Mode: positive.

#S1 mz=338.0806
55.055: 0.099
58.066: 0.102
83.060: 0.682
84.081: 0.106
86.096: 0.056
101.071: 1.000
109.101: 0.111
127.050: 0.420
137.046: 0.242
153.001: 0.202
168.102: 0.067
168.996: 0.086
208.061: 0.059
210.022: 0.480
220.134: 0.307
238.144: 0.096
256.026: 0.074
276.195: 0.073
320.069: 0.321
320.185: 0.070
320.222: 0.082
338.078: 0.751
C14H16N3O5S+; most likely C14H15N3O5S as [M+H]+. No structure assigned. RT 187 s.
Peaks:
m/z 55.055 C4H7+
m/z 58.066 C3H8N+
m/z 83.060 C4H7N2+
m/z 84.081 C5H10N+
m/z 101.071 C4H9N2O+
m/z 109.101 C8H13+
m/z 127.050 C5H7N2O2+
m/z 153.001 C7H5O2S+ (C7H11N3O3 lost)
m/z 168.996 C7H5O3S+ (C7H11N3O2 lost)
m/z 208.061 C10H10NO4+ (C4H6N2OS lost)
m/z 210.022 C9H8NO3S+ (C5H8N2O2 lost)
m/z 320.069 C14H14N3O4S+ (H2O lost)
m/z 338.078 C14H16N3O5S+ precursor

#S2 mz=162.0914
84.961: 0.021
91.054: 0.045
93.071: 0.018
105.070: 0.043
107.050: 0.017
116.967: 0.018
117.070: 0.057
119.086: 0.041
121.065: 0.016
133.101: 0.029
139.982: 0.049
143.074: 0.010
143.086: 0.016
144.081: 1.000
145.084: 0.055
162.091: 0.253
C10H12NO+; most likely C10H11NO as [M+H]+. No structure assigned. RT 191 s.
Possible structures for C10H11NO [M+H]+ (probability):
Indole-3-ethanol, OCCc1c[nH]c2ccccc12: 38%
other: 62%
Peaks:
m/z 91.054 C7H7+ (C3H5NO lost)
m/z 105.070 C8H9+ (C2H3NO lost)
m/z 117.070 C9H9+ (CH3NO lost)
m/z 119.086 C9H11+ (HNCO lost)
m/z 144.081 C10H10N+ (H2O lost)
m/z 162.091 C10H12NO+ precursor

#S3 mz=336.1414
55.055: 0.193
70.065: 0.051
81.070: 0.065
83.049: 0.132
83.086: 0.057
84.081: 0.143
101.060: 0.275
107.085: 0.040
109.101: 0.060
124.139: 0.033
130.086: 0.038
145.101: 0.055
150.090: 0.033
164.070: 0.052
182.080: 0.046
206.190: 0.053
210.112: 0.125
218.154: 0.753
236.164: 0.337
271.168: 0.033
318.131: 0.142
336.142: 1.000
Ion formula C15H23NNaO6+; adduct and structure open. This ion alone may not settle the call. RT 198 s.
Peaks:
m/z 55.055 C4H7+
m/z 70.065 C4H8N+
m/z 81.070 C6H9+
m/z 83.049 C5H7O+
m/z 83.086 C6H11+
m/z 84.081 C5H10N+
m/z 101.060 C5H9O2+
m/z 107.085 C8H11+
m/z 109.101 C8H13+
m/z 130.086 C6H12NO2+
m/z 145.101 C11H13+ (C4H10NNaO6 lost)
m/z 164.070 C9H10NO2+ (C6H13NaO4 lost)
m/z 210.112 C11H16NO3+ (C4H7NaO3 lost)
m/z 218.154 C14H20NO+ (CH3NaO5 lost)
m/z 318.131 C15H21NNaO5+ (H2O lost)
m/z 336.142 C15H23NNaO6+ precursor

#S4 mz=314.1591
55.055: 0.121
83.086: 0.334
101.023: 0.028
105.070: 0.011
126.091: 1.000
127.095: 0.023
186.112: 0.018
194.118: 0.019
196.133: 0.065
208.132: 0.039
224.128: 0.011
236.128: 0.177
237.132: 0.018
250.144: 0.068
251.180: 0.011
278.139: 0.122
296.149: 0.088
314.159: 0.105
Ion formula C15H24NO6+; adduct and structure open. Likely class: Carboxylic acids and derivatives. RT 199 s.
Peaks:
m/z 55.055 C4H7+
m/z 83.086 C6H11+
m/z 126.091 C7H12NO+ (C8H12O5 lost)
m/z 196.133 C11H18NO2+ (C4H6O4 lost)
m/z 236.128 C13H18NO3+ (C2H6O3 lost)
m/z 250.144 C14H20NO3+ (CH2O2 + H2O lost)
m/z 278.139 C15H20NO4+ (2 H2O lost)
m/z 296.149 C15H22NO5+ (H2O lost)
m/z 314.159 C15H24NO6+ precursor

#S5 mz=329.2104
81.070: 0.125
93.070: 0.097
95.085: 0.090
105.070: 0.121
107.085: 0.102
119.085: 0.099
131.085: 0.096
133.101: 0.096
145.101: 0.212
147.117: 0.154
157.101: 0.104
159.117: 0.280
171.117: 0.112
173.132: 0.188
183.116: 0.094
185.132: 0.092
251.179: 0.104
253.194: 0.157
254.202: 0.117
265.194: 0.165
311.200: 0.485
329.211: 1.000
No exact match. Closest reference: Gitoxigenin, CC12CCC(O)CC1CCC1C2CCC2(C)C(C3=CC(=O)OC3)C(O)CC12O ([M+H-H2O]+ 373.2373), shifted by -44.0262 (-C2H4O). Ion formula C21H29O3+. The link is tentative. RT 205 s.
Peaks:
m/z 81.070 C6H9+
m/z 93.070 C7H9+
m/z 95.085 C7H11+
m/z 105.070 C8H9+
m/z 107.085 C8H11+
m/z 119.085 C9H11+
m/z 131.085 C10H11+ (C11H18O3 lost)
m/z 133.101 C10H13+ (C11H16O3 lost)
m/z 145.101 C11H13+ (C10H16O3 lost)
m/z 147.117 C11H15+ (C10H14O3 lost)
m/z 157.101 C12H13+ (C9H16O3 lost)
m/z 159.117 C12H15+ (C9H14O3 lost)
m/z 171.117 C13H15+ (C8H14O3 lost)
m/z 173.132 C13H17+ (C8H12O3 lost)
m/z 183.116 C14H15+ (C7H14O3 lost)
m/z 185.132 C14H17+ (C7H12O3 lost)
m/z 265.194 C20H25+ (CH2O2 + H2O lost)
m/z 311.200 C21H27O2+ (H2O lost)
m/z 329.211 C21H29O3+ precursor

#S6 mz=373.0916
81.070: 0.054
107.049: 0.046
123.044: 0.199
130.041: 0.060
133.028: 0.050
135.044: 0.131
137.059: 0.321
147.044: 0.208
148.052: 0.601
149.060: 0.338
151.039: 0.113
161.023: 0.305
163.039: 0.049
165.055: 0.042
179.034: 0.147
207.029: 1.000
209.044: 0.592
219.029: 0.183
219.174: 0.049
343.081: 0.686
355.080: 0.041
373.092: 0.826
C19H17O8+; most likely C19H16O8 as [M+H]+. No structure assigned. Likely class: Coumarinolignans. RT 207 s.
Possible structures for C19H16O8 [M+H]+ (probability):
COc1c2c(cc3ccc(=O)oc13)OC(c1ccc(O)c(O)c1)C(CO)O2: 14%
COc1cc2ccc(=O)oc2c2c1OC(c1ccc(O)c(O)c1)C(CO)O2 (in silico): 5%
COc1cc2ccc(=O)oc2c2c1OC(CO)C(c1ccc(O)c(O)c1)O2 (in silico): 3%
other: 78%
Peaks:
m/z 81.070 C6H9+
m/z 107.049 C7H7O+
m/z 123.044 C7H7O2+
m/z 133.028 C8H5O2+
m/z 135.044 C8H7O2+
m/z 137.059 C8H9O2+
m/z 147.044 C9H7O2+
m/z 148.052 C9H8O2+•
m/z 149.060 C9H9O2+
m/z 151.039 C8H7O3+
m/z 161.023 C9H5O3+
m/z 163.039 C9H7O3+
m/z 165.055 C9H9O3+
m/z 179.034 C9H7O4+ (C10H10O4 lost)
m/z 207.029 C10H7O5+ (C9H10O3 lost)
m/z 209.044 C10H9O5+ (C9H8O3 lost)
m/z 219.029 C11H7O5+ (C8H10O3 lost)
m/z 343.081 C18H15O7+ (CH2O lost)
m/z 355.080 C19H15O7+ (H2O lost)
m/z 373.092 C19H17O8+ precursor

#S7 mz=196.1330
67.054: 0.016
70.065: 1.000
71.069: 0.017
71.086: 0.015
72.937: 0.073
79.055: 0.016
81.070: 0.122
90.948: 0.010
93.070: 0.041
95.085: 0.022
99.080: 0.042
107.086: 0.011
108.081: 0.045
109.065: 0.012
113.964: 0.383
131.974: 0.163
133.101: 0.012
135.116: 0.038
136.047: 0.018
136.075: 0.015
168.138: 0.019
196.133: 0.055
Ion formula C11H18NO2+; adduct and structure open. RT 213 s.
Possible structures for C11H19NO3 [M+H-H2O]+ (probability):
1-(4-methylpentanoyl)pyrrolidine-2-carboxylic acid, CC(C)CCC(=O)N1CCCC1C(=O)O (in silico): 8%
1-hexanoylpyrrolidine-2-carboxylic acid, CCCCCC(=O)N1CCCC1C(=O)O: 6%
other: 86%
Peaks:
m/z 70.065 C4H8N+ (C7H10O2 lost)
m/z 81.070 C6H9+ (C5H9NO2 lost)
m/z 93.070 C7H9+ (C4H9NO2 lost)
m/z 99.080 C6H11O+ (C5H7NO lost)
m/z 108.081 C7H10N+ (C4H8O2 lost)
m/z 196.133 C11H18NO2+ precursor

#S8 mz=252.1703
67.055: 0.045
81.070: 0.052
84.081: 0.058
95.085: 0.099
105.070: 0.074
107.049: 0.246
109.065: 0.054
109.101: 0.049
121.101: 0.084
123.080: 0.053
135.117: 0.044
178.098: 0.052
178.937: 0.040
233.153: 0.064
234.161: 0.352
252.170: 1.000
Ion formula probably C13H22N3O2+. RT 216 s.
Peaks:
m/z 67.055 C5H7+ (C8H15N3O2 lost)
m/z 81.070 C6H9+ (C7H13N3O2 lost)
m/z 84.081 C5H10N+ (C8H12N2O2 lost)
m/z 95.085 C7H11+ (C6H11N3O2 lost)
m/z 105.070 C8H9+ (C5H13N3O2 lost)
m/z 107.049 C7H7O+ (C6H15N3O lost)
m/z 109.065 C7H9O+ (C6H13N3O lost)
m/z 109.101 C8H13+ (C5H9N3O2 lost)
m/z 121.101 C9H13+ (C4H9N3O2 lost)
m/z 123.080 C8H11O+ (C5H11N3O lost)
m/z 135.117 C10H15+ (C3H7N3O2 lost)
m/z 178.098 C9H12N3O+ (C4H10O lost)
m/z 233.153 C13H19N3O+•
m/z 234.161 C13H20N3O+ (H2O lost)
m/z 252.170 C13H22N3O2+ precursor

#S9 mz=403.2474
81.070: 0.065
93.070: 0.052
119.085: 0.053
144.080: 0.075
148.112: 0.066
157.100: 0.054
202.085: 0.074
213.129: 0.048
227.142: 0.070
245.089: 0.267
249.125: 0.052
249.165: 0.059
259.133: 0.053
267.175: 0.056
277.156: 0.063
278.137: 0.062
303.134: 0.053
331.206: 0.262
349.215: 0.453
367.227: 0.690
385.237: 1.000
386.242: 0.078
Ion formula C24H35O5+; adduct and structure open. RT 217 s.
Peaks:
m/z 81.070 C6H9+
m/z 93.070 C7H9+
m/z 119.085 C9H11+
m/z 227.142 C16H19O+ (C8H16O4 lost)
m/z 259.133 C16H19O3+ (C8H16O2 lost)
m/z 267.175 C19H23O+ (C5H12O4 lost)
m/z 331.206 C24H27O+ (H8O4 lost)
m/z 349.215 C24H29O2+ (3 H2O lost)
m/z 367.227 C24H31O3+ (2 H2O lost)
m/z 385.237 C24H33O4+ (H2O lost)

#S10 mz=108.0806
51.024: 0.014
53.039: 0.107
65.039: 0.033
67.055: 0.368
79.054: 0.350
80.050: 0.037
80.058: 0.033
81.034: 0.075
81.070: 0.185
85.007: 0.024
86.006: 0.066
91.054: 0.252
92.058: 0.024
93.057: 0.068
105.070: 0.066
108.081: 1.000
Ion formula C7H10N+; adduct and structure open. RT 221 s.
Peaks:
m/z 53.039 C4H5+ (C3H5N lost)
m/z 65.039 C5H5+ (C2H5N lost)
m/z 67.055 C5H7+ (C2H3N lost)
m/z 79.054 C6H7+ (CH3N lost)
m/z 80.050 C5H6N+ (C2H4 lost)
m/z 81.070 C6H9+ (HCN lost)
m/z 91.054 C7H7+ (NH3 lost)
m/z 108.081 C7H10N+ precursor

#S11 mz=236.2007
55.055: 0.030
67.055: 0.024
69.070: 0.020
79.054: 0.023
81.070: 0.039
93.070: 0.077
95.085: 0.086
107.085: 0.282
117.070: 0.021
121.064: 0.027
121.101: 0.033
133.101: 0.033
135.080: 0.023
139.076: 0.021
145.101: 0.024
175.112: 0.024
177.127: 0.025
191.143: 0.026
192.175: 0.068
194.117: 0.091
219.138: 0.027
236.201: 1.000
Ion formula C15H26NO+; adduct and structure open. RT 231 s.
Peaks:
m/z 55.055 C4H7+ (C11H19NO lost)
m/z 67.055 C5H7+ (C10H19NO lost)
m/z 69.070 C5H9+ (C10H17NO lost)
m/z 79.054 C6H7+ (C9H19NO lost)
m/z 81.070 C6H9+ (C9H17NO lost)
m/z 93.070 C7H9+ (C8H17NO lost)
m/z 95.085 C7H11+ (C8H15NO lost)
m/z 107.085 C8H11+ (C7H15NO lost)
m/z 117.070 C9H9+ (C6H17NO lost)
m/z 121.064 C8H9O+ (C7H17N lost)
m/z 121.101 C9H13+ (C6H13NO lost)
m/z 133.101 C10H13+ (C5H13NO lost)
m/z 135.080 C9H11O+ (C6H15N lost)
m/z 177.127 C12H17O+ (C3H9N lost)
m/z 191.143 C13H19O+ (C2H7N lost)
m/z 192.175 C13H22N+ (C2H4O lost)
m/z 236.201 C15H26NO+ precursor

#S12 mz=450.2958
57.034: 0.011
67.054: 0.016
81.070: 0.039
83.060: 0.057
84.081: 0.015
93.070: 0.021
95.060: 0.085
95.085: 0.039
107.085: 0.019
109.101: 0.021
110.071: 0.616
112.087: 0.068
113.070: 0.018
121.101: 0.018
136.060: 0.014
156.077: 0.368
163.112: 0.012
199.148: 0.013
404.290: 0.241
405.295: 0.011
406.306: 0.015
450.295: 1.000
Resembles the [M+H]+ spectrum of FA 18:2 amide of histidine (m/z 418.3064); the precursor differs by +O2. Formula C24H39N3O5, [M+H]+. Most simply two more oxygens, position undetermined. The scaffold is a hypothesis. RT 235 s.
Peaks:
m/z 81.070 C6H9+
m/z 83.060 C4H7N2+
m/z 95.060 C5H7N2+
m/z 95.085 C7H11+
m/z 110.071 C5H8N3+
m/z 112.087 C5H10N3+
m/z 156.077 C6H10N3O2+
m/z 404.290 C23H38N3O3+ (CH2O2 lost)
m/z 450.295 C24H40N3O5+ precursor

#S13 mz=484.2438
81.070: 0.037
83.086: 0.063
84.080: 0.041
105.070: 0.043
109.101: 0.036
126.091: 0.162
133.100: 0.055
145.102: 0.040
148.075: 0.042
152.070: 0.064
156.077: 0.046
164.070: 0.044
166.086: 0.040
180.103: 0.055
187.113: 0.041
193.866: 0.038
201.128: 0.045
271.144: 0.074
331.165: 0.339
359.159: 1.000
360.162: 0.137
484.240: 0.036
Ion formula C26H34N3O6+; adduct and structure open. Likely class: Tetrapyrroles and derivatives. RT 246 s.
Peaks:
m/z 83.086 C6H11+
m/z 84.080 C5H10N+
m/z 105.070 C8H9+
m/z 126.091 C7H12NO+
m/z 133.100 C10H13+
m/z 148.075 C9H10NO+
m/z 152.070 C8H10NO2+
m/z 156.077 C6H10N3O2+
m/z 164.070 C9H10NO2+
m/z 180.103 C10H14NO2+
m/z 187.113 C13H15O+
m/z 201.128 C14H17O+
m/z 271.144 C16H19N2O2+
m/z 331.165 C18H23N2O4+ (C8H11NO2 lost)
m/z 359.159 C19H23N2O5+ (C7H11NO lost)
m/z 484.240 C26H34N3O6+ precursor

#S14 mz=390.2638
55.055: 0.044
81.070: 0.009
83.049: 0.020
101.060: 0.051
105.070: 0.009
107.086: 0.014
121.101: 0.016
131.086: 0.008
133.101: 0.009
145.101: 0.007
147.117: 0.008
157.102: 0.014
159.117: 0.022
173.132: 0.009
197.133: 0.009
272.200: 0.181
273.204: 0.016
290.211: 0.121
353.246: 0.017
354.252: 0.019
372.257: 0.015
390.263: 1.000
Ion formula probably C23H36NO4+. RT 252 s.
Peaks:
m/z 55.055 C4H7+
m/z 81.070 C6H9+
m/z 83.049 C5H7O+
m/z 101.060 C5H9O2+
m/z 105.070 C8H9+
m/z 107.086 C8H11+
m/z 121.101 C9H13+
m/z 131.086 C10H11+
m/z 133.101 C10H13+
m/z 145.101 C11H13+
m/z 147.117 C11H15+
m/z 157.102 C12H13+
m/z 159.117 C12H15+
m/z 173.132 C13H17+
m/z 197.133 C15H17+ (C8H19NO4 lost)
m/z 272.200 C18H26NO+ (C5H10O3 lost)
m/z 290.211 C18H28NO2+ (C5H8O2 lost)
m/z 390.263 C23H36NO4+ precursor

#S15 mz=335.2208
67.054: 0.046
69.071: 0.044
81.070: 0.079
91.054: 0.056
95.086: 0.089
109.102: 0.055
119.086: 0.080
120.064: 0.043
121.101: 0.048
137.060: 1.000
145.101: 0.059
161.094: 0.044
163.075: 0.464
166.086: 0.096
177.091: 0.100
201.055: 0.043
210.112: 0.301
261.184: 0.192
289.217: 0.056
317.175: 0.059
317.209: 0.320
Ion formula C20H31O4+; adduct and structure open. RT 267 s.
Peaks:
m/z 67.054 C5H7+
m/z 69.071 C5H9+
m/z 81.070 C6H9+
m/z 91.054 C7H7+
m/z 95.086 C7H11+
m/z 109.102 C8H13+
m/z 119.086 C9H11+
m/z 121.101 C9H13+
m/z 137.060 C8H9O2+ (C12H22O2 lost)
m/z 145.101 C11H13+ (C9H18O4 lost)
m/z 163.075 C10H11O2+ (C10H20O2 lost)
m/z 177.091 C11H13O2+ (C9H18O2 lost)
m/z 261.184 C17H25O2+ (C3H6O2 lost)
m/z 289.217 C19H29O2+ (CH2O2 lost)

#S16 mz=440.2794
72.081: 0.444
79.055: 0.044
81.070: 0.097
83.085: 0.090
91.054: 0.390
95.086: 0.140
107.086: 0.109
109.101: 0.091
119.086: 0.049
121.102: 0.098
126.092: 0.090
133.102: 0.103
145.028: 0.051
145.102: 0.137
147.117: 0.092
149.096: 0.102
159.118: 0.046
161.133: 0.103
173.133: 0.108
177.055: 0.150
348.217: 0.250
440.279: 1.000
Ion formula C27H38NO4+; adduct and structure open. RT 268 s.
Peaks:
m/z 72.081 C4H10N+
m/z 79.055 C6H7+
m/z 81.070 C6H9+
m/z 83.085 C6H11+
m/z 91.054 C7H7+
m/z 95.086 C7H11+
m/z 107.086 C8H11+
m/z 109.101 C8H13+
m/z 119.086 C9H11+
m/z 121.102 C9H13+
m/z 126.092 C7H12NO+
m/z 133.102 C10H13+
m/z 145.028 C9H5O2+
m/z 145.102 C11H13+
m/z 147.117 C11H15+
m/z 149.096 C10H13O+
m/z 159.118 C12H15+
m/z 161.133 C12H17+
m/z 173.133 C13H17+
m/z 177.055 C10H9O3+
m/z 348.217 C20H30NO4+ (C7H8 lost)
m/z 440.279 C27H38NO4+ precursor

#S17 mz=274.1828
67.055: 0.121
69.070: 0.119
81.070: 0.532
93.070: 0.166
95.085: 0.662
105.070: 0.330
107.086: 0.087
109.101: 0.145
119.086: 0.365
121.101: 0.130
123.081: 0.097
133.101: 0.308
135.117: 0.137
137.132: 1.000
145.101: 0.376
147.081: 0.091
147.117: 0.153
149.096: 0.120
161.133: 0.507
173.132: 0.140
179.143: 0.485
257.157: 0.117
Ion formula probably C14H28NO2S+. RT 274 s.
Peaks:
m/z 67.055 C5H7+
m/z 69.070 C5H9+
m/z 81.070 C6H9+ (C8H19NO2S lost)
m/z 93.070 C7H9+ (C7H19NO2S lost)
m/z 95.085 C7H11+ (C7H17NO2S lost)
m/z 105.070 C8H9+ (C6H19NO2S lost)
m/z 107.086 C8H11+ (C6H17NO2S lost)
m/z 109.101 C8H13+ (C6H15NO2S lost)
m/z 119.086 C9H11+ (C5H17NO2S lost)
m/z 121.101 C9H13+ (C5H15NO2S lost)
m/z 123.081 C8H11O+ (C6H17NOS lost)
m/z 133.101 C10H13+ (C4H15NO2S lost)
m/z 135.117 C10H15+ (C4H13NO2S lost)
m/z 137.132 C10H17+ (C4H11NO2S lost)
m/z 145.101 C11H13+ (C3H15NO2S lost)
m/z 147.081 C10H11O+ (C4H17NOS lost)
m/z 147.117 C11H15+ (C3H13NO2S lost)
m/z 149.096 C10H13O+ (C4H15NOS lost)
m/z 161.133 C12H17+ (C2H11NO2S lost)
m/z 173.132 C13H17+ (CH11NO2S lost)
m/z 179.143 C12H19O+ (C2H9NOS lost)
m/z 257.157 C14H25O2S+ (NH3 lost)

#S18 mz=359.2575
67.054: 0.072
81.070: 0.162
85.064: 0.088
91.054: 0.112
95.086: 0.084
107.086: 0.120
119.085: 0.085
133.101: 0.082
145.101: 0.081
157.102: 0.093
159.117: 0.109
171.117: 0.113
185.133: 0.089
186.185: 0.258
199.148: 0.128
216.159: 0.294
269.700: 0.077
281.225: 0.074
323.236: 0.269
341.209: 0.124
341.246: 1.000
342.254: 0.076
Ion formula C23H35O3+; adduct and structure open. RT 275 s.
Peaks:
m/z 67.054 C5H7+
m/z 81.070 C6H9+
m/z 85.064 C5H9O+
m/z 91.054 C7H7+
m/z 95.086 C7H11+
m/z 107.086 C8H11+
m/z 119.085 C9H11+
m/z 133.101 C10H13+
m/z 145.101 C11H13+
m/z 157.102 C12H13+
m/z 159.117 C12H15+
m/z 171.117 C13H15+ (C10H20O3 lost)
m/z 199.148 C15H19+ (C8H16O3 lost)
m/z 323.236 C23H31O+ (2 H2O lost)
m/z 341.246 C23H33O2+ (H2O lost)

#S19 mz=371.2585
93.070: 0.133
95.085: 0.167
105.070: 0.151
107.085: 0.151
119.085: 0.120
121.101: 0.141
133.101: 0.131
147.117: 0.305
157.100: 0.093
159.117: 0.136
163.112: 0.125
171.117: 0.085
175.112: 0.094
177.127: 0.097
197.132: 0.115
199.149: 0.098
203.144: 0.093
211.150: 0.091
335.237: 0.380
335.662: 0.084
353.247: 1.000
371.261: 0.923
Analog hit: ChenoDeoxyCholic acid | CC(CCC(=O)O)C1CCC2C3C(O)CC4CC(O)CCC4(C)C3CCC12C | [M+H-H2O]+ | delta -4.0313 | -H4. That gives C24H35O3+. The link is tentative. RT 288 s.
Peaks:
m/z 93.070 C7H9+
m/z 95.085 C7H11+
m/z 105.070 C8H9+
m/z 107.085 C8H11+
m/z 119.085 C9H11+
m/z 121.101 C9H13+
m/z 133.101 C10H13+
m/z 147.117 C11H15+
m/z 157.100 C12H13+
m/z 159.117 C12H15+
m/z 163.112 C11H15O+
m/z 171.117 C13H15+
m/z 175.112 C12H15O+ (C12H20O2 lost)
m/z 177.127 C12H17O+ (C12H18O2 lost)
m/z 197.132 C15H17+ (C9H18O3 lost)
m/z 335.237 C24H31O+ (2 H2O lost)
m/z 353.247 C24H33O2+ (H2O lost)
m/z 371.261 C24H35O3+ precursor

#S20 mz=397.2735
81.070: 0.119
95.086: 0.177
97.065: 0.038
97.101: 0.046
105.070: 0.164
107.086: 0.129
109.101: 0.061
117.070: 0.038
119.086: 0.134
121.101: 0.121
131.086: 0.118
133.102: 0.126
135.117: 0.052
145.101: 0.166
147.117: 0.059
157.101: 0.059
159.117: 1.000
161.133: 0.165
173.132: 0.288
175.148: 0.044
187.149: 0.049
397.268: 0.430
Ion formula probably C26H37O3+. RT 289 s.
Peaks:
m/z 81.070 C6H9+
m/z 95.086 C7H11+
m/z 97.101 C7H13+
m/z 105.070 C8H9+
m/z 107.086 C8H11+
m/z 109.101 C8H13+
m/z 119.086 C9H11+
m/z 121.101 C9H13+
m/z 131.086 C10H11+
m/z 133.102 C10H13+
m/z 135.117 C10H15+
m/z 145.101 C11H13+
m/z 147.117 C11H15+
m/z 157.101 C12H13+
m/z 159.117 C12H15+
m/z 161.133 C12H17+
m/z 173.132 C13H17+
m/z 175.148 C13H19+
m/z 187.149 C14H19+

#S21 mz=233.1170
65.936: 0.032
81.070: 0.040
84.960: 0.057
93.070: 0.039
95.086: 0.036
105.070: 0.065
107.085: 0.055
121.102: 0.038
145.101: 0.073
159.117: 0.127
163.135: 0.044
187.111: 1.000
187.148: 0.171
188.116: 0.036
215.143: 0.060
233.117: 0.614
C14H17O3+; most likely C14H16O3 as [M+H]+. No structure assigned. RT 291 s.
Peaks:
m/z 105.070 C8H9+ (C6H8O3 lost)
m/z 107.085 C8H11+ (C6H6O3 lost)
m/z 145.101 C11H13+ (C3H4O3 lost)
m/z 159.117 C12H15+ (C2H2O3 lost)
m/z 187.111 C13H15O+ (CH2O2 lost)
m/z 233.117 C14H17O3+ precursor

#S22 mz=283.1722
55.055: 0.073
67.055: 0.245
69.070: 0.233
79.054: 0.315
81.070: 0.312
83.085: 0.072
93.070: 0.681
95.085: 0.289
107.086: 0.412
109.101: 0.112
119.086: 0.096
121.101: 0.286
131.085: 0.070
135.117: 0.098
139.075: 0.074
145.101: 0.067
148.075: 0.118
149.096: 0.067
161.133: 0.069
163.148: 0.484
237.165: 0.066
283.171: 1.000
Ion formula C16H27O2S+; adduct and structure open. This ion alone may not settle the call. RT 293 s.
Peaks:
m/z 55.055 C4H7+
m/z 67.055 C5H7+
m/z 69.070 C5H9+
m/z 79.054 C6H7+
m/z 81.070 C6H9+
m/z 83.085 C6H11+
m/z 93.070 C7H9+ (C9H18O2S lost)
m/z 95.085 C7H11+ (C9H16O2S lost)
m/z 107.086 C8H11+ (C8H16O2S lost)
m/z 109.101 C8H13+ (C8H14O2S lost)
m/z 119.086 C9H11+ (C7H16O2S lost)
m/z 121.101 C9H13+ (C7H14O2S lost)
m/z 131.085 C10H11+ (C6H16O2S lost)
m/z 135.117 C10H15+ (C6H12O2S lost)
m/z 139.075 C8H11O2+ (C8H16S lost)
m/z 145.101 C11H13+ (C5H14O2S lost)
m/z 149.096 C10H13O+ (C6H14OS lost)
m/z 161.133 C12H17+ (C4H10O2S lost)
m/z 163.148 C12H19+ (C4H8O2S lost)
m/z 283.171 C16H27O2S+ precursor

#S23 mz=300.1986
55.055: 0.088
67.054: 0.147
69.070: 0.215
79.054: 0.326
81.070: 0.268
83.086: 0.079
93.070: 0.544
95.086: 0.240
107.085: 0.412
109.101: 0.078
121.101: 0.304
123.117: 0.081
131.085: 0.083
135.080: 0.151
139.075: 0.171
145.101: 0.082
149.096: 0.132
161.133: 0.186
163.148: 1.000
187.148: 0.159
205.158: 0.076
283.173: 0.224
Ion formula C16H30NO2S+; adduct and structure open. RT 293 s.
Peaks:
m/z 55.055 C4H7+
m/z 67.054 C5H7+
m/z 69.070 C5H9+
m/z 79.054 C6H7+
m/z 81.070 C6H9+
m/z 83.086 C6H11+
m/z 93.070 C7H9+
m/z 95.086 C7H11+
m/z 107.085 C8H11+ (C8H19NO2S lost)
m/z 109.101 C8H13+ (C8H17NO2S lost)
m/z 121.101 C9H13+ (C7H17NO2S lost)
m/z 123.117 C9H15+ (C7H15NO2S lost)
m/z 131.085 C10H11+ (C6H19NO2S lost)
m/z 135.080 C9H11O+ (C7H19NOS lost)
m/z 139.075 C8H11O2+ (C8H19NS lost)
m/z 145.101 C11H13+ (C5H17NO2S lost)
m/z 149.096 C10H13O+ (C6H17NOS lost)
m/z 161.133 C12H17+ (C4H13NO2S lost)
m/z 163.148 C12H19+ (C4H11NO2S lost)
m/z 187.148 C14H19+ (C2H11NO2S lost)
m/z 205.158 C14H21O+ (C2H9NOS lost)
m/z 283.173 C16H27O2S+ (NH3 lost)

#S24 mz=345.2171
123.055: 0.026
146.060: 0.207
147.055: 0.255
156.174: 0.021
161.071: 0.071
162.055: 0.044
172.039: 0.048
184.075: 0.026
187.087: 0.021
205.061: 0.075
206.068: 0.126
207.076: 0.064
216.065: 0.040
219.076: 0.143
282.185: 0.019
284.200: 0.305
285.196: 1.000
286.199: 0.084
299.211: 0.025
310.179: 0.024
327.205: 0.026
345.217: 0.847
C20H29N2O3+; most likely C20H28N2O3 as [M+H]+. No structure assigned. RT 306 s.
Peaks:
m/z 146.060 C9H8NO+ (C11H21NO2 lost)
m/z 147.055 C8H7N2O+ (C12H22O2 lost)
m/z 161.071 C9H9N2O+ (C11H20O2 lost)
m/z 162.055 C9H8NO2+ (C11H21NO lost)
m/z 172.039 C10H6NO2+ (C10H23NO lost)
m/z 205.061 C10H9N2O3+ (C10H20 lost)
m/z 206.068 C10H10N2O3+•
m/z 207.076 C10H11N2O3+ (C10H18 lost)
m/z 219.076 C11H11N2O3+ (C9H18 lost)
m/z 284.200 C19H26NO+ (CH3NO2 lost)
m/z 285.196 C18H25N2O+ (C2H4O2 lost)
m/z 345.217 C20H29N2O3+ precursor

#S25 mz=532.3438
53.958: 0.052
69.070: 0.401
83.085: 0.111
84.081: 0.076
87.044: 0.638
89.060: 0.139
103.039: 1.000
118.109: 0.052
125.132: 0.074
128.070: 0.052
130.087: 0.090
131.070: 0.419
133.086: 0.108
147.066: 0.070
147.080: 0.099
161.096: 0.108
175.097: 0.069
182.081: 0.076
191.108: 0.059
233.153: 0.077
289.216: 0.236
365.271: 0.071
C27H50NO9+; most likely C27H46O9 as [M+NH4]+. No structure assigned. RT 309 s.
Peaks:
m/z 69.070 C5H9+
m/z 83.085 C6H11+
m/z 87.044 C4H7O2+
m/z 89.060 C4H9O2+
m/z 103.039 C4H7O3+
m/z 125.132 C9H17+
m/z 131.070 C6H11O3+
m/z 133.086 C6H13O3+
m/z 147.080 C10H11O+
m/z 161.096 C11H13O+
m/z 175.097 C8H15O4+
m/z 182.081 C9H12NO3+
m/z 233.153 C15H21O2+
m/z 289.216 C19H29O2+

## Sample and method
Organism or sample type: Mus musculus
Instrument: Q Exactive
Preparation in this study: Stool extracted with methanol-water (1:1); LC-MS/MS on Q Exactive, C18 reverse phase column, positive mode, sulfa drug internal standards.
Treatment: MV
Time: surgery
Material: stool
Method: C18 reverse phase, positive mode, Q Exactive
Extract: methanol-water (1:1)
Latitude and longitude as deposited: 42.06 N, 87.67 W
Sleep: sleep deprivation
Strain: C57BL/6N
Study: ONR Primary - Stool
MassIVE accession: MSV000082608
